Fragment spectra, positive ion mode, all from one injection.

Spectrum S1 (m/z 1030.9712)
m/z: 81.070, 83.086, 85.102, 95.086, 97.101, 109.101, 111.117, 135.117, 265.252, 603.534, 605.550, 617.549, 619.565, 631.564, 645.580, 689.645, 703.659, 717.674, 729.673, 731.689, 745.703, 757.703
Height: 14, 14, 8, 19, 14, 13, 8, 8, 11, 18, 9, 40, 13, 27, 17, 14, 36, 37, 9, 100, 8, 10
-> Likely formula C66H124O6 ([M+NH4]+, ion C66H128NO6+). Likely class: Glycerolipids. Retention time: 1125 s. CE 25.
Peak formulas, by exact mass: 81.070: C6H9+ | 83.086: C6H11+ | 85.102: C6H13+ | 95.086: C7H11+ | 97.101: C7H13+ | 109.101: C8H13+ | 111.117: C8H15+ | 135.117: C10H15+ | 603.534: C39H71O4+ | 605.550: C39H73O4+ | 617.549: C40H73O4+ | 619.565: C40H75O4+ | 631.564: C41H75O4+ | 689.645: C45H85O4+ | 703.659: C46H87O4+ | 717.674: C47H89O4+ | 731.689: C48H91O4+

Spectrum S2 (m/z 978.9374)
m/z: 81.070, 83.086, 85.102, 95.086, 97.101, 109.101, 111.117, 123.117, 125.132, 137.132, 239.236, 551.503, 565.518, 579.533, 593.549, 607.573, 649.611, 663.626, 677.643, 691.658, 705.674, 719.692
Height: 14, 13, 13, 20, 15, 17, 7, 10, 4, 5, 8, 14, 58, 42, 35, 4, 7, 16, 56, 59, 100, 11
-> [M+NH4]+ of TG 59:0, C62H120O6 (rule-based lipid annotation). Retention time: 1126 s. CE 25.
Peak formulas, by exact mass: 81.070: C6H9+ | 83.086: C6H11+ | 85.102: C6H13+ | 95.086: C7H11+ | 97.101: C7H13+ | 109.101: C8H13+ | 111.117: C8H15+ | 123.117: C9H15+ | 125.132: C9H17+ | 137.132: C10H17+ | 239.236: C16H31O+ | 551.503: C35H67O4+ | 565.518: C36H69O4+ | 593.549: C38H73O4+ | 677.643: C44H85O4+ | 691.658: C45H87O4+ | 705.674: C46H89O4+ | 719.692: C47H91O4+

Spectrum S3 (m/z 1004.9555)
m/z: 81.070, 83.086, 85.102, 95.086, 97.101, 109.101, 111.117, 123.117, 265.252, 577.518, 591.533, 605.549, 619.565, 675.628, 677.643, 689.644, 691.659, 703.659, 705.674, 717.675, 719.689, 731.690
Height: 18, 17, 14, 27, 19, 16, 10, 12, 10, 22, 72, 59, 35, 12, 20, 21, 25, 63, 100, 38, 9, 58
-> triacylglycerol; TG 61:1; C64H122O6; [M+NH4]+. Retention time: 1126 s. CE 25.
Peak formulas, by exact mass: 81.070: C6H9+ | 83.086: C6H11+ | 85.102: C6H13+ | 95.086: C7H11+ | 97.101: C7H13+ | 109.101: C8H13+ | 111.117: C8H15+ | 123.117: C9H15+ | 265.252: C18H33O+ | 577.518: C37H69O4+ | 591.533: C38H71O4+ | 605.549: C39H73O4+ | 619.565: C40H75O4+ | 675.628: C44H83O4+ | 677.643: C44H85O4+ | 689.644: C45H85O4+ | 691.659: C45H87O4+ | 703.659: C46H87O4+ | 705.674: C46H89O4+ | 717.675: C47H89O4+ | 719.689: C47H91O4+ | 731.690: C48H91O4+

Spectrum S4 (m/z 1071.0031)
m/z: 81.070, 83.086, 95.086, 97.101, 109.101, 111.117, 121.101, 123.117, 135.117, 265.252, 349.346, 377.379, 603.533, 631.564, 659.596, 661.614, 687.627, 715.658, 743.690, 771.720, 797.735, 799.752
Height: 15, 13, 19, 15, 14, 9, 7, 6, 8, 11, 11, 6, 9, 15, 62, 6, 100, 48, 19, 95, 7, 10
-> Likely formula C69H128O6 ([M+NH4]+, ion C69H132NO6+). Likely class: Glycerolipids. Retention time: 1127 s. CE 25.
Peak formulas, by exact mass: 81.070: C6H9+ | 83.086: C6H11+ | 95.086: C7H11+ | 97.101: C7H13+ | 109.101: C8H13+ | 111.117: C8H15+ | 121.101: C9H13+ | 123.117: C9H15+ | 135.117: C10H15+ | 265.252: C18H33O+ | 349.346: C24H45O+ | 377.379: C26H49O+ | 659.596: C43H79O4+ | 661.614: C43H81O4+ | 687.627: C45H83O4+ | 743.690: C49H91O4+ | 771.720: C51H95O4+ | 799.752: C53H99O4+

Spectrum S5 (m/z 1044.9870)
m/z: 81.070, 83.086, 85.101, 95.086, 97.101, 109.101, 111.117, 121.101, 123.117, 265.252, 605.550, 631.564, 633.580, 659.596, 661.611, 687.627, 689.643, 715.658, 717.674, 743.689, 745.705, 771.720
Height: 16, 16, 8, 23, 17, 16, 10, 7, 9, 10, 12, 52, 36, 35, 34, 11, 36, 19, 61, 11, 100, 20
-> Tentative composition C67H130NO6+. Retention time: 1129 s. CE 25.
Peak formulas, by exact mass: 81.070: C6H9+ | 83.086: C6H11+ | 85.101: C6H13+ | 95.086: C7H11+ | 97.101: C7H13+ | 109.101: C8H13+ | 111.117: C8H15+ | 121.101: C9H13+ | 123.117: C9H15+ | 265.252: C18H33O+ | 605.550: C39H73O4+ | 631.564: C41H75O4+ | 633.580: C41H77O4+ | 659.596: C43H79O4+ | 661.611: C43H81O4+ | 687.627: C45H83O4+ | 689.643: C45H85O4+ | 715.658: C47H87O4+ | 717.674: C47H89O4+ | 745.705: C49H93O4+

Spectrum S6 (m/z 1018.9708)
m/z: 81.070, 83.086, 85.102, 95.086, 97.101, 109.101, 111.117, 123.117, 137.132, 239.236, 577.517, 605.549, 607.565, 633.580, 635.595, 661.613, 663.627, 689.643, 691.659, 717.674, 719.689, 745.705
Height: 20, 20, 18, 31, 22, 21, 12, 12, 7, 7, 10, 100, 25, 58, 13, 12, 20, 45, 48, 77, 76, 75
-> [M+NH4]+ of TG 62:1, C65H124O6 (rule-based lipid annotation). Retention time: 1129 s. CE 25.
Peak formulas, by exact mass: 81.070: C6H9+ | 83.086: C6H11+ | 85.102: C6H13+ | 95.086: C7H11+ | 97.101: C7H13+ | 109.101: C8H13+ | 111.117: C8H15+ | 123.117: C9H15+ | 137.132: C10H17+ | 239.236: C16H31O+ | 605.549: C39H73O4+ | 607.565: C39H75O4+ | 633.580: C41H77O4+ | 661.613: C43H81O4+ | 663.627: C43H83O4+ | 689.643: C45H85O4+ | 691.659: C45H87O4+ | 717.674: C47H89O4+ | 745.705: C49H93O4+

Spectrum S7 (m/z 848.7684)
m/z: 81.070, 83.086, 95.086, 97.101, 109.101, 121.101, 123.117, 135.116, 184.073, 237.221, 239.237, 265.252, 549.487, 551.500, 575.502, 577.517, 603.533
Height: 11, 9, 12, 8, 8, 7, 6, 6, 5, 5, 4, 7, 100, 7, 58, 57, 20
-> [M+NH4]+ of TG 50:2, C53H98O6 (rule-based lipid annotation). Only the total of carbons and double bonds is known. Retention time: 1131 s. CE 25.
Peak formulas, by exact mass: 81.070: C6H9+ | 83.086: C6H11+ | 95.086: C7H11+ | 97.101: C7H13+ | 109.101: C8H13+ | 121.101: C9H13+ | 123.117: C9H15+ | 135.116: C10H15+ | 237.221: C16H29O+ | 239.237: C16H31O+ | 265.252: C18H33O+ | 549.487: C35H65O4+ | 575.502: C37H67O4+ | 577.517: C37H69O4+ | 603.533: C39H71O4+

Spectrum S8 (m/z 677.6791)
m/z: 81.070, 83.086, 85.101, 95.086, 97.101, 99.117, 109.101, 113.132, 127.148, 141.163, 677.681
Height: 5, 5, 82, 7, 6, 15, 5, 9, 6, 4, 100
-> Formula only (level 4): ion C45H89O3+; adduct uncertain. Retention time: 1138 s. CE 25.
Peak formulas, by exact mass: 81.070: C6H9+ | 83.086: C6H11+ | 85.101: C6H13+ | 95.086: C7H11+ | 97.101: C7H13+ | 99.117: C7H15+ | 109.101: C8H13+ | 113.132: C8H17+ | 127.148: C9H19+ | 141.163: C10H21+ | 677.681: C45H89O3+ precursor

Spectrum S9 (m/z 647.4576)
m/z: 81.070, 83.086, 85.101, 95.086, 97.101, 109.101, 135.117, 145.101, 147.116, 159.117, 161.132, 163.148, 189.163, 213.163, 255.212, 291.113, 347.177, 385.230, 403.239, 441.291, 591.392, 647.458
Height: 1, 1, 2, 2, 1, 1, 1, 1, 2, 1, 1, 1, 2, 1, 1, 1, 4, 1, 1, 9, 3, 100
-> Likely formula C42H63O3P ([M+H]+, ion C42H64O3P+). Likely class: Benzene and substituted derivatives. Retention time: 1140 s. CE 25.
Peak formulas, by exact mass: 81.070: C6H9+ | 83.086: C6H11+ | 85.101: C6H13+ | 95.086: C7H11+ | 97.101: C7H13+ | 109.101: C8H13+ | 135.117: C10H15+ | 145.101: C11H13+ | 147.116: C11H15+ | 159.117: C12H15+ | 161.132: C12H17+ | 163.148: C12H19+ | 189.163: C14H21+ | 213.163: C16H21+ | 347.177: C20H28O3P+ | 403.239: C24H36O3P+ | 647.458: C42H64O3P+ precursor

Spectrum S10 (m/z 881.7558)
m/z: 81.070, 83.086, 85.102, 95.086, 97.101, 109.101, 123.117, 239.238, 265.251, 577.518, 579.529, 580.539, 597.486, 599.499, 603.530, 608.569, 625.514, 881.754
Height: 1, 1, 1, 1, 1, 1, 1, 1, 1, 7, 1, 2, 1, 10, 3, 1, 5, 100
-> Likely formula C55H102O6 ([M+Na]+, ion C55H102NaO6+). Likely class: Glycerolipids. Retention time: 1142 s. CE 25.
Peak formulas, by exact mass: 81.070: C6H9+ | 83.086: C6H11+ | 85.102: C6H13+ | 95.086: C7H11+ | 97.101: C7H13+ | 109.101: C8H13+ | 123.117: C9H15+ | 597.486: C37H66NaO4+ | 599.499: C37H68NaO4+ | 881.754: C55H102NaO6+ precursor

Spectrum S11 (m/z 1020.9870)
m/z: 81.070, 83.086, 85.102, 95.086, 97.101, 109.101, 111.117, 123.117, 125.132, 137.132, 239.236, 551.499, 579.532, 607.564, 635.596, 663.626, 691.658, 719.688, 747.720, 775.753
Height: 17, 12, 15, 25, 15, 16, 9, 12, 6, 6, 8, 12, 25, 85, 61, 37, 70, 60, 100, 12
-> Level 3: TG 62:0 | C65H126O6 | [M+NH4]+. Retention time: 1144 s. CE 25.
Peak formulas, by exact mass: 81.070: C6H9+ | 83.086: C6H11+ | 85.102: C6H13+ | 95.086: C7H11+ | 97.101: C7H13+ | 109.101: C8H13+ | 111.117: C8H15+ | 123.117: C9H15+ | 125.132: C9H17+ | 137.132: C10H17+ | 239.236: C16H31O+ | 607.564: C39H75O4+ | 635.596: C41H79O4+ | 691.658: C45H87O4+ | 775.753: C51H99O4+

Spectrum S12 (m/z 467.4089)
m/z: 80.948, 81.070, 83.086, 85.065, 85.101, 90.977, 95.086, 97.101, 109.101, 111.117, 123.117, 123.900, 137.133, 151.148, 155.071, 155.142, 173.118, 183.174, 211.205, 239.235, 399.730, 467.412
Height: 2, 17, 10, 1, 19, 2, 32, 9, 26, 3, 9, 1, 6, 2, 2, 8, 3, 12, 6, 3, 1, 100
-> Tentative composition C29H55O4+. Retention time: 1144 s. CE 25.
Peak formulas, by exact mass: 81.070: C6H9+ | 83.086: C6H11+ | 85.065: C5H9O+ | 85.101: C6H13+ | 95.086: C7H11+ | 97.101: C7H13+ | 109.101: C8H13+ | 111.117: C8H15+ | 123.117: C9H15+ | 137.133: C10H17+ | 151.148: C11H19+ | 155.071: C8H11O3+ | 173.118: C9H17O3+ | 183.174: C12H23O+ | 211.205: C14H27O+ | 467.412: C29H55O4+ precursor

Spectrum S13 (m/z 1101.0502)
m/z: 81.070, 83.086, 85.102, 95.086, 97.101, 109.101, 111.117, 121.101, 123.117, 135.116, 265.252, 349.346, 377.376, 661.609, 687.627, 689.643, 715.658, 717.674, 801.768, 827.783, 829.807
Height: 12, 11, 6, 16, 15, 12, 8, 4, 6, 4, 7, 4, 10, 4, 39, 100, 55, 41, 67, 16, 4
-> Tentative composition C71H138NO6+. Retention time: 1146 s. CE 25.
Peak formulas, by exact mass: 81.070: C6H9+ | 83.086: C6H11+ | 85.102: C6H13+ | 95.086: C7H11+ | 97.101: C7H13+ | 109.101: C8H13+ | 111.117: C8H15+ | 121.101: C9H13+ | 123.117: C9H15+ | 135.116: C10H15+ | 265.252: C18H33O+ | 349.346: C24H45O+ | 687.627: C45H83O4+ | 689.643: C45H85O4+ | 715.658: C47H87O4+ | 717.674: C47H89O4+ | 801.768: C53H101O4+ | 827.783: C55H103O4+

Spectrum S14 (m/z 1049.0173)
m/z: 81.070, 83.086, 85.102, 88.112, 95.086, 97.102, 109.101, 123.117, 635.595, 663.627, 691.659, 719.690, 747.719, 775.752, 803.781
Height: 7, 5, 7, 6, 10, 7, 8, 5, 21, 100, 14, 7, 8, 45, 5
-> Tentative composition C67H134NO6+. Retention time: 1149 s. CE 25.
Peak formulas, by exact mass: 81.070: C6H9+ | 83.086: C6H11+ | 85.102: C6H13+ | 95.086: C7H11+ | 97.102: C7H13+ | 109.101: C8H13+ | 123.117: C9H15+ | 663.627: C43H83O4+ | 691.659: C45H87O4+ | 719.690: C47H91O4+ | 775.752: C51H99O4+

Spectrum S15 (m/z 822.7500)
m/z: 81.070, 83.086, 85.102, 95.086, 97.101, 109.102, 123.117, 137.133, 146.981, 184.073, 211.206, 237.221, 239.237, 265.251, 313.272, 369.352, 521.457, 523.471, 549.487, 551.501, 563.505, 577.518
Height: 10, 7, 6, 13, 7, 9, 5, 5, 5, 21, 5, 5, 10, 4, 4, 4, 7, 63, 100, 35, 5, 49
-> [M+NH4]+ of TG 48:1, C51H96O6 (rule-based lipid annotation). Retention time: 1152 s. CE 25.
Peak formulas, by exact mass: 81.070: C6H9+ | 83.086: C6H11+ | 85.102: C6H13+ | 95.086: C7H11+ | 97.101: C7H13+ | 109.102: C8H13+ | 123.117: C9H15+ | 137.133: C10H17+ | 211.206: C14H27O+ | 237.221: C16H29O+ | 239.237: C16H31O+ | 369.352: C27H45+ | 521.457: C33H61O4+ | 523.471: C33H63O4+ | 549.487: C35H65O4+ | 563.505: C36H67O4+ | 577.518: C37H69O4+

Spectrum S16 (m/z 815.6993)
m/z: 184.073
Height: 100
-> Likely formula C47H95N2O6P ([M+H]+, ion C47H96N2O6P+). Likely class: Sphingolipids. Retention time: 1155 s. CE 25.
Peak formulas, by exact mass: 184.073: C5H15NO4P+

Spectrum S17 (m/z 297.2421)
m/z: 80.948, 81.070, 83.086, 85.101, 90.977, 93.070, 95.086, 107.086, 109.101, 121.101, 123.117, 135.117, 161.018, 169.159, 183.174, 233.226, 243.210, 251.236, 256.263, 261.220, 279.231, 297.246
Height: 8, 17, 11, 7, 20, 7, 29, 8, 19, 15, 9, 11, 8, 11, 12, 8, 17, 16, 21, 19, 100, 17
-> The ion is C18H33O3+. Retention time: 1156 s. CE 25.
Peak formulas, by exact mass: 81.070: C6H9+ | 83.086: C6H11+ | 85.101: C6H13+ | 93.070: C7H9+ | 95.086: C7H11+ | 107.086: C8H11+ | 109.101: C8H13+ | 121.101: C9H13+ | 123.117: C9H15+ | 135.117: C10H15+ | 169.159: C11H21O+ | 183.174: C12H23O+ | 233.226: C17H29+ loss of CH2O2 + H2O | 243.210: C18H27+ loss of 3 H2O | 251.236: C17H31O+ loss of CH2O2 | 261.220: C18H29O+ loss of 2 H2O | 279.231: C18H31O2+ loss of H2O | 297.246: C18H33O3+ precursor

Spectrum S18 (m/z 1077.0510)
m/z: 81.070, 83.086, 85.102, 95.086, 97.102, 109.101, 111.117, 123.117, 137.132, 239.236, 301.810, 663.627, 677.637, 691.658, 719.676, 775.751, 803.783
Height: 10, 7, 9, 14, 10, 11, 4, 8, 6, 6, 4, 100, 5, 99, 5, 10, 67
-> Likely formula C69H134O6 ([M+NH4]+, ion C69H138NO6+). Likely class: Glycerolipids. Retention time: 1158 s. CE 25.
Peak formulas, by exact mass: 81.070: C6H9+ | 83.086: C6H11+ | 85.102: C6H13+ | 95.086: C7H11+ | 97.102: C7H13+ | 109.101: C8H13+ | 111.117: C8H15+ | 123.117: C9H15+ | 137.132: C10H17+ | 239.236: C16H31O+ | 663.627: C43H83O4+ | 691.658: C45H87O4+ | 803.783: C53H103O4+

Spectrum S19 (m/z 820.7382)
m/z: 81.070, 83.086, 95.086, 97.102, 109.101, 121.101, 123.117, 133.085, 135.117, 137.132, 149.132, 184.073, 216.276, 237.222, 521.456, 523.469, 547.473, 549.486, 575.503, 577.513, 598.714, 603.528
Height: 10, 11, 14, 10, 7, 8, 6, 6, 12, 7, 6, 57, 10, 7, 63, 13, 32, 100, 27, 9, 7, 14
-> [M+NH4]+ of TG 48:2, C51H94O6 (rule-based lipid annotation). Sum composition; the individual chains are not resolved. Retention time: 1158 s. CE 25.
Peak formulas, by exact mass: 81.070: C6H9+ | 83.086: C6H11+ | 95.086: C7H11+ | 97.102: C7H13+ | 109.101: C8H13+ | 121.101: C9H13+ | 123.117: C9H15+ | 135.117: C10H15+ | 137.132: C10H17+ | 149.132: C11H17+ | 237.222: C16H29O+ | 521.456: C33H61O4+ | 547.473: C35H63O4+ | 549.486: C35H65O4+ | 575.503: C37H67O4+

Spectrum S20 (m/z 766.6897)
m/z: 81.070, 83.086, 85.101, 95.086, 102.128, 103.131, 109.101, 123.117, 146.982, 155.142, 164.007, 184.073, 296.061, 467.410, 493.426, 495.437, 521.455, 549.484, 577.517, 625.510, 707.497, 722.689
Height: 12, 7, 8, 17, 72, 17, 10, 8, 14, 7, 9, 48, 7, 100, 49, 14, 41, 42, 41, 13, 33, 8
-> The ion is best explained as C47H92NO6+. Retention time: 1215 s. CE 25.
Peak formulas, by exact mass: 81.070: C6H9+ | 83.086: C6H11+ | 85.101: C6H13+ | 95.086: C7H11+ | 102.128: C6H16N+ | 109.101: C8H13+ | 123.117: C9H15+ | 155.142: C10H19O+ | 184.073: C9H12O4+• | 467.410: C29H55O4+ | 493.426: C31H57O4+ | 521.455: C33H61O4+

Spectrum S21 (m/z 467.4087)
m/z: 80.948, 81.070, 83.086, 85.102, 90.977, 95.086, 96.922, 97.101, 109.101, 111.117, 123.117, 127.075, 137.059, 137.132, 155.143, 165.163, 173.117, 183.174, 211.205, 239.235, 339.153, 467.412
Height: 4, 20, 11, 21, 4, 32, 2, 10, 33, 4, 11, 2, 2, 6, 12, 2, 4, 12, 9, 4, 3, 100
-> Tentative composition C29H55O4+. Retention time: 1236 s. CE 25.
Peak formulas, by exact mass: 81.070: C6H9+ | 83.086: C6H11+ | 85.102: C6H13+ | 95.086: C7H11+ | 97.101: C7H13+ | 109.101: C8H13+ | 111.117: C8H15+ | 123.117: C9H15+ | 127.075: C7H11O2+ | 137.059: C8H9O2+ | 137.132: C10H17+ | 155.143: C10H19O+ | 165.163: C12H21+ | 173.117: C9H17O3+ | 183.174: C12H23O+ | 211.205: C14H27O+ | 467.412: C29H55O4+ precursor

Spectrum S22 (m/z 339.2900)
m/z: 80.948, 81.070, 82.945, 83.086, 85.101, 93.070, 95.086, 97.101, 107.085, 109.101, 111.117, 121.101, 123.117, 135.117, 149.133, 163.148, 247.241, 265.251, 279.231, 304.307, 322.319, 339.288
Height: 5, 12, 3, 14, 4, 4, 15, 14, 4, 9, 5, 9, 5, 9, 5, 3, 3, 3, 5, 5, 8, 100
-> Likely formula C21H40O4 ([M+H-H2O]+, ion C21H39O3+). Likely class: Glycerolipids. Retention time: 1252 s. CE 25.
Peak formulas, by exact mass: 81.070: C6H9+ | 83.086: C6H11+ | 85.101: C6H13+ | 93.070: C7H9+ | 95.086: C7H11+ | 97.101: C7H13+ | 107.085: C8H11+ | 109.101: C8H13+ | 111.117: C8H15+ | 121.101: C9H13+ | 123.117: C9H15+ | 135.117: C10H15+ | 149.133: C11H17+ | 163.148: C12H19+ | 279.231: C18H31O2+ loss of C3H8O | 339.288: C21H39O3+ precursor

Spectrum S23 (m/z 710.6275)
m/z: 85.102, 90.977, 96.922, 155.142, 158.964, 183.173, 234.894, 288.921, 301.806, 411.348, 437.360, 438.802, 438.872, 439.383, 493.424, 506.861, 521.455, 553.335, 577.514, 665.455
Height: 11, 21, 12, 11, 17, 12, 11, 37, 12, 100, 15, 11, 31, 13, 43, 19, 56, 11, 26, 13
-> Lipid: TG 40:1 (C43H80O6, [M+NH4]+). Retention time: 1298 s. CE 25.
Peak formulas, by exact mass: 85.102: C6H13+ | 155.142: C10H19O+ | 411.348: C25H47O4+ | 493.424: C31H57O4+ | 521.455: C33H61O4+

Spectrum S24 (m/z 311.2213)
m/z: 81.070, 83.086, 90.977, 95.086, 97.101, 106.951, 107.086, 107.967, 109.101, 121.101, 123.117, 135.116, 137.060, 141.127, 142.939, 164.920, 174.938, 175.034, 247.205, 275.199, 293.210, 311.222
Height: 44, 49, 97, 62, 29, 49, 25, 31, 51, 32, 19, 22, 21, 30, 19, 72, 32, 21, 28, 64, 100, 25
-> The ion is C18H31O4+. Retention time: 1301 s. CE 25.
Peak formulas, by exact mass: 81.070: C6H9+ | 83.086: C6H11+ | 95.086: C7H11+ | 97.101: C7H13+ | 107.086: C8H11+ | 109.101: C8H13+ | 121.101: C9H13+ | 123.117: C9H15+ | 135.116: C10H15+ | 137.060: C8H9O2+ | 141.127: C9H17O+ | 247.205: C17H27O+ loss of CH2O2 + H2O | 293.210: C18H29O3+ loss of H2O | 311.222: C18H31O4+ precursor

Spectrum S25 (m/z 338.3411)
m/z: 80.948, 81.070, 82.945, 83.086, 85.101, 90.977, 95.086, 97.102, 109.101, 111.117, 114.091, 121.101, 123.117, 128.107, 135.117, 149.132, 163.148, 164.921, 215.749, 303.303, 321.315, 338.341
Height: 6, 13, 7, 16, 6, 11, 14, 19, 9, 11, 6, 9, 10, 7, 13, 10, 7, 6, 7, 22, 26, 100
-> [M+H]+ of FA 22:1 amide, C22H43NO. Retention time: 1341 s. CE 25.
Peak formulas, by exact mass: 81.070: C6H9+ | 83.086: C6H11+ | 85.101: C6H13+ | 95.086: C7H11+ | 97.102: C7H13+ | 109.101: C8H13+ | 111.117: C8H15+ | 114.091: C6H12NO+ | 121.101: C9H13+ | 123.117: C9H15+ | 128.107: C7H14NO+ | 135.117: C10H15+ | 149.132: C11H17+ | 163.148: C12H19+ | 321.315: C22H41O+ loss of NH3 | 338.341: C22H44NO+ precursor

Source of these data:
Source: Homo sapiens
Acquired on: ABI Sciex 6600 TripleTOF
Sample metadata: genotype: wild type; strain: PLC/PRF/5 (PLC) hepatocellular carcinoma cell line; material: Cultured cells; chromatography: HILIC; ACQUITY UPLC BEH Amide (100 x 2.1mm,1.7um)
Dataset: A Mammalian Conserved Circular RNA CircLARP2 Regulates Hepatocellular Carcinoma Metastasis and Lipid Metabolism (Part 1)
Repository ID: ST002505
